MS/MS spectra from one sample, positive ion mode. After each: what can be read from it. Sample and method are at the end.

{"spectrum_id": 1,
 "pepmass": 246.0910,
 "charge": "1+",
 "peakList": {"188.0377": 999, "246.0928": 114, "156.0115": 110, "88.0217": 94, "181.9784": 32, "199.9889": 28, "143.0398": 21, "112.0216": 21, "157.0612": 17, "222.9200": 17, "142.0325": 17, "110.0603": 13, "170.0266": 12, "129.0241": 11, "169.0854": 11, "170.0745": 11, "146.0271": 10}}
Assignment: Best formula C9H15N3O3S as [M+H]+; not identified further. Retention 1.0 min.
Peaks:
m/z 88.0217 C3H6NS+
m/z 156.0115 C6H6NO2S+ loss of C3H10N2O
m/z 188.0377 C7H10NO3S+ loss of C2H6N2
m/z 246.0928 C9H16N3O3S+ (precursor)

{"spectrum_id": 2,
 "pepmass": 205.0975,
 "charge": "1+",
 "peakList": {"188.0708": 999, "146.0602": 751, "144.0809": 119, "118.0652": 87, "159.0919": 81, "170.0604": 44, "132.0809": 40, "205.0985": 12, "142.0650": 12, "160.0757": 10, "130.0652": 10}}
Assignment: C11H12N2O2, seen as [M+H]+. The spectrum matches Tryptophan, NC(Cc1c[nH]c2ccccc12)C(=O)O (MSI level 2). Alternative with the same formula: O=C(O)CNCc1c[nH]c2ccccc12. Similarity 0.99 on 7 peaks. Retention 2.6 min.
Peaks:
m/z 118.0652 C8H8N+ loss of C3H5NO2
m/z 130.0652 C9H8N+ loss of C2H5NO2
m/z 132.0809 C9H10N+ loss of C2H3NO2
m/z 142.0650 C10H8N+ loss of CH5NO2
m/z 144.0809 C10H10N+ loss of CH3NO2
m/z 146.0602 C9H8NO+ loss of C2H5NO
m/z 159.0919 C10H11N2+ loss of CH2O2
m/z 160.0757 C10H10NO+ loss of CH3NO
m/z 170.0604 C11H8NO+ loss of H2O + NH3
m/z 188.0708 C11H10NO2+ loss of NH3
m/z 205.0985 C11H13N2O2+ (precursor)

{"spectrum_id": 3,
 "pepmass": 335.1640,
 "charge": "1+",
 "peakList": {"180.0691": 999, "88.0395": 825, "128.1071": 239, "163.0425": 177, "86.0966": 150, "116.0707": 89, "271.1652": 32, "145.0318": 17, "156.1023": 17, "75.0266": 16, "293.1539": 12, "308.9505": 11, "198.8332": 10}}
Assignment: Ion C14H27N2O5S+, likely [M+H]+ of C14H26N2O5S; structure open. Class: Carboxylic acids and derivatives. Retention 4.0 min.
Peaks:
m/z 86.0966 C5H12N+
m/z 88.0395 C3H6NO2+
m/z 116.0707 C5H10NO2+
m/z 128.1071 C7H14NO+
m/z 163.0425 C6H11O3S+
m/z 180.0691 C6H14NO3S+

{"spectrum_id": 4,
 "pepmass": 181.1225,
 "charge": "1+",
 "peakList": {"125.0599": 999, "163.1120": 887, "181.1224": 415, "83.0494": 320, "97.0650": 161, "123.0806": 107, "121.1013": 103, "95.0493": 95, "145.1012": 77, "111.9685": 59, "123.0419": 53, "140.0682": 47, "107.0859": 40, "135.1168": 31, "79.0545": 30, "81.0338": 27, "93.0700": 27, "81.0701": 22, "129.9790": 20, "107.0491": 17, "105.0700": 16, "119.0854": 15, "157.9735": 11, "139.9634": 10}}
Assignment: The ion is C11H17O2+. Retention 4.2 min.
Peaks:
m/z 83.0494 C5H7O+ loss of C6H10O
m/z 95.0493 C6H7O+ loss of C5H10O
m/z 97.0650 C6H9O+ loss of C5H8O
m/z 107.0859 C8H11+ loss of C3H6O2
m/z 121.1013 C9H13+ loss of C2H4O2
m/z 125.0599 C7H9O2+ loss of C4H8
m/z 145.1012 C11H13+ loss of 2 H2O
m/z 163.1120 C11H15O+ loss of H2O
m/z 181.1224 C11H17O2+ (precursor)

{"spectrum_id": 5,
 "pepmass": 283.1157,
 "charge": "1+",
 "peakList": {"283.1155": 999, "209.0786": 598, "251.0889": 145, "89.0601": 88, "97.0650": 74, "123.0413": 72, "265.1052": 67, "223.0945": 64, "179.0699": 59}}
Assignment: Ion C12H20NaO6+, likely [M+Na]+ of C12H20O6; structure open. Retention 4.2 min.
Peaks:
m/z 89.0601 C4H9O2+
m/z 97.0650 C6H9O+
m/z 179.0699 C10H11O3+
m/z 209.0786 C9H14NaO4+ loss of C3H6O2
m/z 223.0945 C10H16NaO4+ loss of C2H4O2
m/z 251.0889 C11H16NaO5+ loss of CH4O
m/z 265.1052 C12H18NaO5+ loss of H2O
m/z 283.1155 C12H20NaO6+ (precursor)
Chance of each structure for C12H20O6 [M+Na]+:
4% COC1(C)OC2C(O)C=CC(O)C2OC1(C)OC
3% dimethyl 3-hydroxy-3-(oxan-4-yl)pentanedioate, COC(=O)CC(O)(CC(=O)OC)C1CCOCC1
3% COC1(C)OC(C=O)C(C=CCO)OC1(C)OC (in silico)
90% something else

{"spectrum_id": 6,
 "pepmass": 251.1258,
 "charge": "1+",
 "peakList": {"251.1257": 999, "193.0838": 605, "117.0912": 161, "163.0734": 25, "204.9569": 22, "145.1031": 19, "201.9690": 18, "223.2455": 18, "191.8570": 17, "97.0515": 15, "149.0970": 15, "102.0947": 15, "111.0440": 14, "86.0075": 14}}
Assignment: Ion C12H20NaO4+, likely [M+Na]+ of C12H20O4; structure open. Retention 4.5 min.
Peaks:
m/z 117.0912 C6H13O2+
m/z 163.0734 C8H12NaO2+ loss of C4H8O2
m/z 193.0838 C9H14NaO3+ loss of C3H6O
m/z 251.1257 C12H20NaO4+ (precursor)

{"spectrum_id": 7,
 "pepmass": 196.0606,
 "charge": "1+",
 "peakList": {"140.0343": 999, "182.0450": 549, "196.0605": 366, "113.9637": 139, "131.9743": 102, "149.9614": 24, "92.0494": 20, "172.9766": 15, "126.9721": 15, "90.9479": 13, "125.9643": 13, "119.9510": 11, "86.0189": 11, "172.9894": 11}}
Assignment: Ion C9H10NO4+, likely [M+H]+ of C9H9NO4; structure open. Class: Pyridines and derivatives. Retention 4.6 min.
Peaks:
m/z 140.0343 C6H6NO3+ loss of C3H4O
m/z 182.0450 C8H8NO4+ loss of CH2
m/z 196.0605 C9H10NO4+ (precursor)
Chance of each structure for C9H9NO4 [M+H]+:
37% COC(=O)c1cccc(C(=O)OC)n1
63% something else

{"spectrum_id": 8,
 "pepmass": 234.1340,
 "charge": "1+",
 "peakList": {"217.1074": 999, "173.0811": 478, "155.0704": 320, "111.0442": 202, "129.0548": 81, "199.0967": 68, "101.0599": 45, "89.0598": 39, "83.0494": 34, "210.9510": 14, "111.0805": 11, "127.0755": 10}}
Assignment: The ion is C10H20NO5+. Retention 4.6 min.
Peaks:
m/z 101.0599 C5H9O2+
m/z 111.0442 C6H7O2+
m/z 129.0548 C6H9O3+
m/z 155.0704 C8H11O3+ loss of C2H9NO2
m/z 173.0811 C8H13O4+ loss of C2H7NO
m/z 199.0967 C10H15O4+ loss of H2O + NH3
m/z 217.1074 C10H17O5+ loss of NH3

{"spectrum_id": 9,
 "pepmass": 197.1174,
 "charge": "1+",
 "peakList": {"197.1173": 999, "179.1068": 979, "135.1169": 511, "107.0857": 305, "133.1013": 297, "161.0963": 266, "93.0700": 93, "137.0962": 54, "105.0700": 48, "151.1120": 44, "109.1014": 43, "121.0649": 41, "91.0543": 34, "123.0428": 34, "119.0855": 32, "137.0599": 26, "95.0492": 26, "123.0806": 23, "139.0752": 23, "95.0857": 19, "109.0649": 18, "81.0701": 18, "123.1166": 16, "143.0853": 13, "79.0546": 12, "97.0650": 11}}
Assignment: [M+H]+, C11H16O3, CC1(C)CC(O)CC2(C)OC(=O)C=C12, Loliolide [level 2]. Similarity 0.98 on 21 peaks. Retention 5.0 min.
Peaks:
m/z 79.0546 C6H7+
m/z 81.0701 C6H9+
m/z 91.0543 C7H7+
m/z 93.0700 C7H9+
m/z 95.0492 C6H7O+
m/z 95.0857 C7H11+
m/z 105.0700 C8H9+ loss of C3H8O3
m/z 107.0857 C8H11+ loss of C3H6O3
m/z 109.0649 C7H9O+ loss of C4H8O2
m/z 109.1014 C8H13+ loss of C3H4O3
m/z 119.0855 C9H11+ loss of C2H6O3
m/z 121.0649 C8H9O+ loss of C3H8O2
m/z 123.1166 C9H15+ loss of C2H2O3
m/z 133.1013 C10H13+ loss of CH2O2 + H2O
m/z 135.1169 C10H15+ loss of CH2O3
m/z 137.0599 C8H9O2+ loss of C3H8O
m/z 137.0962 C9H13O+ loss of C2H4O2
m/z 143.0853 C11H11+ loss of 3 H2O
m/z 151.1120 C10H15O+ loss of CH2O2
m/z 161.0963 C11H13O+ loss of 2 H2O
m/z 179.1068 C11H15O2+ loss of H2O
m/z 197.1173 C11H17O3+ (precursor)

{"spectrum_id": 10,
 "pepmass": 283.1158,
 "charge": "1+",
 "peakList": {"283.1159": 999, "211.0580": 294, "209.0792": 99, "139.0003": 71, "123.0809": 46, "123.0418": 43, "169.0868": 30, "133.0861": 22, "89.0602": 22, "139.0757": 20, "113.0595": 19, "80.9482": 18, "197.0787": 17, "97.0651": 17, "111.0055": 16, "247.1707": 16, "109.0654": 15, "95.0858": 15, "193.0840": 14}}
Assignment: Ion C12H20NaO6+, likely [M+Na]+ of C12H20O6; structure open. Retention 6.8 min.
Peaks:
m/z 89.0602 C4H9O2+
m/z 95.0858 C7H11+
m/z 97.0651 C6H9O+
m/z 109.0654 C7H9O+
m/z 111.0055 C3H4NaO3+
m/z 113.0595 C6H9O2+
m/z 133.0861 C6H13O3+
m/z 139.0003 C4H4NaO4+
m/z 139.0757 C8H11O2+
m/z 169.0868 C9H13O3+
m/z 193.0840 C9H14NaO3+ loss of C3H6O3
m/z 197.0787 C8H14NaO4+ loss of C4H6O2
m/z 209.0792 C9H14NaO4+ loss of C3H6O2
m/z 211.0580 C8H12NaO5+ loss of C4H8O
m/z 283.1159 C12H20NaO6+ (precursor)

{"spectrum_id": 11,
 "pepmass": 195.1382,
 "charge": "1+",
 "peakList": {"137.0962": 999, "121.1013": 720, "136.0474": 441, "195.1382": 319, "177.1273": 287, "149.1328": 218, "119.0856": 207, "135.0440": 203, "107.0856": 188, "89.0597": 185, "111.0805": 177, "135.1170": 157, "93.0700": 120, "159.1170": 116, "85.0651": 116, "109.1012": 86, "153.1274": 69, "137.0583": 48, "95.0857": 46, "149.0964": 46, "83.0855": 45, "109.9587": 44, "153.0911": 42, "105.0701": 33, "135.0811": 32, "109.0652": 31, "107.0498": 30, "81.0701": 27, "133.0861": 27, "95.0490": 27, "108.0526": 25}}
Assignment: The ion is C12H19O2+. Retention 6.8 min.
Peaks:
m/z 83.0855 C6H11+
m/z 85.0651 C5H9O+
m/z 93.0700 C7H9+
m/z 95.0857 C7H11+
m/z 107.0856 C8H11+ loss of C4H8O2
m/z 109.1012 C8H13+ loss of C4H6O2
m/z 111.0805 C7H11O+ loss of C5H8O
m/z 119.0856 C9H11+ loss of C3H8O2
m/z 121.1013 C9H13+ loss of C3H6O2
m/z 135.1170 C10H15+ loss of C2H4O2
m/z 137.0962 C9H13O+ loss of C3H6O
m/z 149.0964 C10H13O+ loss of C2H6O
m/z 149.1328 C11H17+ loss of CH2O2
m/z 153.0911 C9H13O2+ loss of C3H6
m/z 153.1274 C10H17O+ loss of C2H2O
m/z 159.1170 C12H15+ loss of 2 H2O
m/z 177.1273 C12H17O+ loss of H2O
m/z 195.1382 C12H19O2+ (precursor)
Chance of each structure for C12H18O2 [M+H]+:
11% 3,4,4-trimethyl-5-(2-oxopropyl)cyclohex-2-en-1-one, CC(=O)CC1CC(=O)C=C(C)C1(C)C
7% 7,7-dimethyl-1-(2-oxopropyl)bicyclo[2.2.1]heptan-2-one, CC(=O)CC12CCC(CC1=O)C2(C)C
82% something else

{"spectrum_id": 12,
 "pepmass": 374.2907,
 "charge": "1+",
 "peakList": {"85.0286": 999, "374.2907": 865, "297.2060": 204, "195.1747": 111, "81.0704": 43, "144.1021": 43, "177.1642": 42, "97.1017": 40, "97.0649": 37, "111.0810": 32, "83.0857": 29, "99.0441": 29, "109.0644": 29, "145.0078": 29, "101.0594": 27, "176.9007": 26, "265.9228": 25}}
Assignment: acylcarnitine; CAR 13:0;O; C20H39NO5; [M+H]+. Retention 6.9 min.
Peaks:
m/z 81.0704 C6H9+
m/z 85.0286 C4H5O2+
m/z 97.1017 C7H13+
m/z 144.1021 C7H14NO2+
m/z 177.1642 C13H21+
m/z 195.1747 C13H23O+
m/z 297.2060 C17H29O4+ loss of C3H11NO
m/z 374.2907 C20H40NO5+ (precursor)

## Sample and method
Species named by the depositors: Coral
MS platform: Q Exactive
Sample: material: whole coral
Study: Coral Organelles
